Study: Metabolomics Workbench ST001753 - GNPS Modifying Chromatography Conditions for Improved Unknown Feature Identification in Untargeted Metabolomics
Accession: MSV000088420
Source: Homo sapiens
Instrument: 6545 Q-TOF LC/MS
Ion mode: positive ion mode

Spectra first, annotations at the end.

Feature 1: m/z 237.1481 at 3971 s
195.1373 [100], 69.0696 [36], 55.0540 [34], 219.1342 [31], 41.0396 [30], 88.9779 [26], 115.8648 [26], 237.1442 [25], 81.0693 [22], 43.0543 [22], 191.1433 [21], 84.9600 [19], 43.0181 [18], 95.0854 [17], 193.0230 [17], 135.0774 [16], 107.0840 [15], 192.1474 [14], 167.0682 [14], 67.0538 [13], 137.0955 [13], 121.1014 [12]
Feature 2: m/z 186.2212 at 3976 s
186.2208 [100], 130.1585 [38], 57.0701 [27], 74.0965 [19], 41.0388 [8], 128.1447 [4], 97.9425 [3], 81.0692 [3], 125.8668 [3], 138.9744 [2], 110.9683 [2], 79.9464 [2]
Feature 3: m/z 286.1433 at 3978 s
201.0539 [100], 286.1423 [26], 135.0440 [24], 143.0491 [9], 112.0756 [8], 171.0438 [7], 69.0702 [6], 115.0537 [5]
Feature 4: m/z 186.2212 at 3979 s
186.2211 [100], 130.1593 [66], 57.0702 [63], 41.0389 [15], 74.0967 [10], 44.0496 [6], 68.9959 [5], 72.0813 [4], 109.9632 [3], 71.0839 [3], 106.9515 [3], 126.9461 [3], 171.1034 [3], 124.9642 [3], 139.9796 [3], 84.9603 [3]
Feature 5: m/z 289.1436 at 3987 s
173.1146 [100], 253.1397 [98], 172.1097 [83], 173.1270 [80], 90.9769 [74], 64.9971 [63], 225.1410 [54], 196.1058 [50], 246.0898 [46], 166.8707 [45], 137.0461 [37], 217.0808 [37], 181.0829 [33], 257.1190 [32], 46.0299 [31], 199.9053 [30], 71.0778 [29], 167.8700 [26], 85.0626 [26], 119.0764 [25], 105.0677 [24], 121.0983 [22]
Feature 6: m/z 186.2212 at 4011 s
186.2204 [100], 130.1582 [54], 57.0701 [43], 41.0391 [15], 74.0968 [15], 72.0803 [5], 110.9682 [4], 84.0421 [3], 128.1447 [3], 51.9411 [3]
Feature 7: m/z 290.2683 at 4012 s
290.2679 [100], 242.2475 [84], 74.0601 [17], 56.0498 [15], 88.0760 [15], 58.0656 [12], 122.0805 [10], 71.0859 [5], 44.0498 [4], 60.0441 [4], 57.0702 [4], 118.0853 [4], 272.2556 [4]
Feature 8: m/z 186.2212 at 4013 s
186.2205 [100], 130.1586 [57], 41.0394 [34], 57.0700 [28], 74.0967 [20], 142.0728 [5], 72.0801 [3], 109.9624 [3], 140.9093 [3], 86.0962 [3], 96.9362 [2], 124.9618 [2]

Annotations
1 (237.1481): Composition C14H21O3+; not identified further.
Peak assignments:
- 195.1373 = C12H19O2+ (loss of C2H2O)
- 191.1433 = C13H19O+ (loss of CH2O2)
- 137.0955 = C9H13O+
- 121.1014 = C9H13+
- 95.0854 = C7H11+
- 81.0693 = C6H9+
- 69.0696 = C5H9+
- 67.0538 = C5H7+
- 55.0540 = C4H7+
- 43.0543 = C3H7+
- 43.0181 = C2H3O+
2 (186.2212): Composition C12H28N+; not identified further. Class: Organonitrogen compounds.
Peak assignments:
- 186.2208 = precursor
- 130.1585 = C8H20N+ (loss of C4H8)
- 74.0965 = C4H12N+
- 57.0701 = C4H9+
- 41.0388 = C3H5+
3 (286.1433): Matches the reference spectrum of Piperine. Formula C17H19NO3, ion [M+H]+, structure C(C=Cc1ccc2c(c1)OCO2)=CC(=O)N1CCCCC1. A positional isomer or stereoisomer could give the same spectrum. Compound class: Alkaloids and derivatives.
Peak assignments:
- 286.1423 = precursor
- 201.0539 = C12H9O3+ (*C(=O)C=CC=Cc1ccc2c(c1)OCO2)
- 171.0438 = C11H7O2+
- 143.0491 = C10H7O+
- 135.0440 = C8H7O2+
- 115.0537 = C9H7+
- 112.0756 = C6H10NO+ (*C(=O)N1CCCCC1)
- 69.0702 = C5H9+
4 (186.2212): Composition C12H28N+; not identified further. Class: Organonitrogen compounds.
Peak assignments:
- 186.2211 = precursor
- 130.1593 = C8H20N+ (loss of C4H8)
- 74.0967 = C4H12N+
- 72.0813 = C4H10N+
- 57.0702 = C4H9+
- 44.0496 = C2H6N+
- 41.0389 = C3H5+
5 (289.1436): Not annotated.
6 (186.2212): Composition C12H28N+; not identified further. Class: Organonitrogen compounds. Estimated probability 1.00.
Peak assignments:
- 186.2204 = precursor
- 130.1582 = C8H20N+ (loss of C4H8)
- 74.0968 = C4H12N+
- 72.0803 = C4H10N+
- 57.0701 = C4H9+
- 41.0391 = C3H5+
7 (290.2683): Composition C16H36NO3+; not identified further. Class: Organonitrogen compounds.
Peak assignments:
- 290.2679 = precursor
- 242.2475 = C15H32NO+ (loss of CH4O2)
- 122.0805 = C4H12NO3+
- 118.0853 = C5H12NO2+
- 88.0760 = C4H10NO+
- 74.0601 = C3H8NO+
- 71.0859 = C5H11+
- 60.0441 = C2H6NO+
- 58.0656 = C3H8N+
- 57.0702 = C4H9+
- 56.0498 = C3H6N+
- 44.0498 = C2H6N+
8 (186.2212): Composition C12H28N+; not identified further. Class: Organonitrogen compounds. Estimated probability 1.00.
Peak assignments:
- 186.2205 = precursor
- 130.1586 = C8H20N+ (loss of C4H8)
- 86.0962 = C5H12N+
- 74.0967 = C4H12N+
- 72.0801 = C4H10N+
- 57.0700 = C4H9+
- 41.0394 = C3H5+
